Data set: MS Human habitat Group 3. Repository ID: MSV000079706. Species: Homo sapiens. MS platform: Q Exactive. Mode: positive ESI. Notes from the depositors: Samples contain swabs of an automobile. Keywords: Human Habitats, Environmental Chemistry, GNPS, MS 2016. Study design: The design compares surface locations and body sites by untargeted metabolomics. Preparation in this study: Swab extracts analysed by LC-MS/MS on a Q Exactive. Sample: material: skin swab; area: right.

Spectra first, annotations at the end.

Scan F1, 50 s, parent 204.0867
intense [above 20% of base peak]: 86.0606 [C4H8NO+] / 114.0552 [C5H8NO2+] / 162.0760 [C6H12NO4+]. moderate [5-20%]: 87.0638 / 109.0651 [C7H9O+] / 115.0586 / 141.0910 / 169.0857 / 186.0758 [C8H12NO4+]. faint [below 5%]: 81.0704 [C6H9+] / 123.0809 / 127.0755 [C7H11O2+] / 187.0960.
Scan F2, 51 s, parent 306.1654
intense [above 20% of base peak]: 86.0970 [C5H12N+] / 102.0553 [C4H8NO2+] / 129.0676 / 132.1037 / 147.0763 [C5H11N2O3+] / 175.0712 [C6H11N2O4+] / 219.1373. moderate [5-20%]: 84.0449 [C4H6NO+] / 127.0393 [C6H7O3+] / 159.0915 [C10H11N2+] / 173.1310 / 201.1265 / 288.1550 [C12H22N3O5+] / 289.1225.
Scan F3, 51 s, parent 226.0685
intense [above 20% of base peak]: 167.0687 [C7H12NaO3+] / 226.0684 [C8H13NNaO5+ precursor]. moderate [5-20%]: 85.0653 [C5H9O+] / 149.0963 / 154.0474 [C5H9NNaO3+] / 166.1226 / 203.0255. faint [below 5%]: 109.0650 [C7H9O+] / 113.0226 [C5H5O3+] / 167.1065 / 184.9921 / 187.0049 / 203.0032 / 209.0823.
Scan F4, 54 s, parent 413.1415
intense [above 20% of base peak]: 413.1413 [C17H26NaO10+ precursor]. moderate [5-20%]: 250.0810 [C11H15NaO5+•] / 251.0884 [C11H16NaO5+]. faint [below 5%]: 125.0970 / 140.0696 / 181.0521 / 183.1155 / 185.0447 [C8H9O5+] / 189.0394 [C7H9O6+] / 189.0517 [C9H10NaO3+] / 226.0719 / 252.0954 / 282.1507 / 292.8959.
Scan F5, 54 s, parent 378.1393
intense [above 20% of base peak]: 140.0467 [C7H8O3+•] / 155.0701 [C8H11O3+] / 199.0600 [C9H11O5+]. moderate [5-20%]: 85.0290 [C4H5O2+] / 123.0442 [C7H7O2+] / 156.0759 / 180.0889 / 181.0520 [C12H7NO+•] / 200.0664. faint [below 5%]: 95.0504 / 97.0297 / 127.0405 / 141.0520 / 145.0514.
Scan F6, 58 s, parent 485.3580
intense [above 20% of base peak]: 102.0917 [C5H12NO+] / 184.1696 [C11H22NO+] / 485.3580 [C26H49N2O6+ precursor]. moderate [5-20%]: 84.0813 [C5H10N+] / 123.1170 [C9H15+] / 128.1086 / 185.1760 / 202.1103 / 251.1036 [C12H15N2O4+] / 302.1957 [C15H28NO5+] / 385.2744 [C25H37O3+]. faint [below 5%]: 103.0960 / 140.0693.
Scan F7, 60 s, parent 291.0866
intense [above 20% of base peak]: 123.0442 [C7H7O2+] / 139.0390 [C7H7O3+]. moderate [5-20%]: 124.0493 / 140.0423 / 147.0440 [C9H7O2+] / 161.0599 [C10H9O2+] / 165.0549 [C9H9O3+] / 207.0652 [C11H11O4+] / 246.0475 / 291.0864 [C15H15O6+ precursor]. faint [below 5%]: 95.0505 / 119.0506.
Scan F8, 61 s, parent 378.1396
intense [above 20% of base peak]: 140.0468 [C7H8O3+•] / 155.0702 [C8H11O3+] / 199.0601 [C9H11O5+]. moderate [5-20%]: 85.0290 [C4H5O2+] / 95.0496 [C6H7O+] / 123.0442 [C7H7O2+] / 156.0757 / 180.0867 [C6H14NO5+] / 181.0496 [C9H9O4+] / 200.0637. faint [below 5%]: 97.0294 / 141.0500 / 217.0780.
Scan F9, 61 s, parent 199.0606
intense [above 20% of base peak]: 95.0496 [C6H7O+] / 140.0468 [C7H8O3+•] / 155.0702 [C8H11O3+]. moderate [5-20%]: 109.0650 / 123.0442 [C7H7O2+] / 139.0755 / 141.0523 / 141.0909 / 153.0910 / 164.0726 / 171.0854 / 181.0496 [C9H9O4+] / 199.0627 [C9H11O5+ precursor]. faint [below 5%]: 181.0854.
Scan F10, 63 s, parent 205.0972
intense [above 20% of base peak]: 146.0599 [C9H8NO+] / 188.0704 [C11H10NO2+]. moderate [5-20%]: 118.0653 [C8H8N+] / 144.0807 [C10H10N+] / 147.0634 / 159.0916 [C10H11N2+] / 189.0738. faint [below 5%]: 132.0808 [C9H10N+] / 170.0599 [C11H8NO+].
Scan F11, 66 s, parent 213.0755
intense [above 20% of base peak]: 95.0505 / 125.0598 [C7H9O2+] / 135.0441 [C8H7O2+] / 149.0598 [C9H9O2+] / 151.0390 [C8H7O3+] / 153.0548 [C8H9O3+] / 153.0909 / 165.0545 [C9H9O3+] / 167.0726 / 170.0261 / 186.0209 / 188.0368 / 204.0348 / 213.0772 [C10H13O5+ precursor].
Scan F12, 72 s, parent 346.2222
intense [above 20% of base peak]: 102.0917 [C5H12NO+] / 346.2219 [C17H32NO6+ precursor]. moderate [5-20%]: 103.0950 / 123.1169 [C9H15+]. faint [below 5%]: 81.0704 [C6H9+] / 84.0813 / 128.1070 / 145.0494 [C6H9O4+].

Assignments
F1 (204.0867): The ion is C8H14NO5+. Class: Carboxylic acids and derivatives. Estimated probability 1.00.
F2 (306.1654): C12H24N3O6+; most likely C12H23N3O6 as [M+H]+. No structure assigned. Class: Polypeptides. Estimated probability 0.97.
Possible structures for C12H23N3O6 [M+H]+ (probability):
  0.49 Ser-Ser-Leu, CC(C)CC(NC(=O)C(CO)NC(=O)C(N)CO)C(=O)O
  0.10 Ser-Ser-Ile, CCC(C)C(NC(=O)C(CO)NC(=O)C(N)CO)C(=O)O
  0.41 something else
F3 (226.0685): C8H13NNaO5+; most likely C8H13NO5 as [M+Na]+. No structure assigned. Class: Carboxylic acids and derivatives. This ion alone may not settle the call.
F4 (413.1415): C17H26NaO10+; most likely C17H26O10 as [M+Na]+. No structure assigned.
Possible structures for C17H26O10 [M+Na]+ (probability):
  0.48 COc1cc(CC(O)CO)cc(OC)c1OC1OC(CO)C(O)C(O)C1O
  0.52 something else
F5 (378.1393): Glucosyringic acid, COc1cc(C(=O)O)cc(OC)c1OC1OC(CO)C(O)C(O)C1O or a close isomer (C15H20O10, [M+NH4]+). Class: Tannins.
Possible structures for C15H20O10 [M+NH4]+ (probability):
  0.40 Glucosyringic acid, COc1cc(C(=O)O)cc(OC)c1OC1OC(CO)C(O)C(O)C1O
  0.12 Benzoic acid + 1O, 2MeO, O-Hex, COc1cc(C(=O)OC2OC(CO)C(O)C(O)C2O)cc(OC)c1O
  0.48 something else
F6 (485.3580): C26H49N2O6+; most likely C26H48N2O6 as [M+H]+. No structure assigned.
Possible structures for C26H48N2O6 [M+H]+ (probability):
  0.49 CC1(C)CC(OC(=O)CCC(=O)OC2CC(C)(C)N(CCO)C(C)(C)C2)CC(C)(C)N1CCO
  0.05 CCON1C(C)(C)CC(OC(=O)CCC(=O)OC2CC(C)(C)N(OCC)C(C)(C)C2)CC1(C)C
  0.46 something else
F7 (291.0866): Putatively epicatechin (C15H14O6, [M+H]+): Oc1cc(O)c2c(c1)OC(c1ccc(O)c(O)c1)C(O)C2 The isomer 3`,4,4`,5,7-Pentahydroxyflavan (Oc1cc(O)c2c(c1)OC(c1ccc(O)c(O)c1)CC2O) fits about as well.
F8 (378.1396): Glucosyringic acid, COc1cc(C(=O)O)cc(OC)c1OC1OC(CO)C(O)C(O)C1O or a close isomer (C15H20O10, [M+NH4]+). Class: Tannins.
Possible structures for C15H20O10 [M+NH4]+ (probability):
  0.40 Glucosyringic acid, COc1cc(C(=O)O)cc(OC)c1OC1OC(CO)C(O)C(O)C1O
  0.12 Benzoic acid + 1O, 2MeO, O-Hex, COc1cc(C(=O)OC2OC(CO)C(O)C(O)C2O)cc(OC)c1O
  0.48 something else
F9 (199.0606): Level 3: C9H10O5 | [M+H]+ | Syringic acid or isomer | COc1cc(C(=O)O)cc(OC)c1O Possibly an in-source product of F8.
F10 (205.0972): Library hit: Tryptophan; C11H12N2O2; [M+H]+; NC(Cc1c[nH]c2ccccc12)C(=O)O. The spectrum does not separate it from O=C(O)CNCc1c[nH]c2ccccc12. Compound class: Indoles and derivatives.
F11 (213.0755): C10H13O5+; most likely C10H12O5 as [M+H]+. No structure assigned.
F12 (346.2222): C17H32NO6+; most likely C17H31NO6 as [M+H]+. No structure assigned. Estimated probability 0.99.
Possible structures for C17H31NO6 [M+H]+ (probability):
  0.16 CC1(C)CC(OC(=O)CCC(=O)OCCO)CC(C)(C)N1CCO (in silico)
  0.05 CC1(C)CC(OCCOC(=O)CCC(=O)O)CC(C)(C)N1CCO (in silico)
  0.79 something else
